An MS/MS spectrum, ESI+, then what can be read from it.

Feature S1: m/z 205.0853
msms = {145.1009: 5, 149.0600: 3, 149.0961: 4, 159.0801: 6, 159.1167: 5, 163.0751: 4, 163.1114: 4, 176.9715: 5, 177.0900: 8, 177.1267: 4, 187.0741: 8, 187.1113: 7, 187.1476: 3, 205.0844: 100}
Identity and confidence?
The ion is C12H13O3+. RT = 14.9 min.
Peak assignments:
- 149.0600 C9H9O2+ (loss of C3H4O)
- 149.0961 C10H13O+ (loss of C2O2)
- 159.0801 C11H11O+ (loss of CH2O2)
- 163.0751 C10H11O2+ (loss of C2H2O)
- 177.0900 C11H13O2+ (loss of CO)
- 187.0741 C12H11O2+ (loss of H2O)
- 205.0844 C12H13O3+ precursor

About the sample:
Source given for the study: environmental samples
Mass spectrometer: LTQ Orbitrap Elite
This injection: material: sea spray aerosol on filter
Dataset: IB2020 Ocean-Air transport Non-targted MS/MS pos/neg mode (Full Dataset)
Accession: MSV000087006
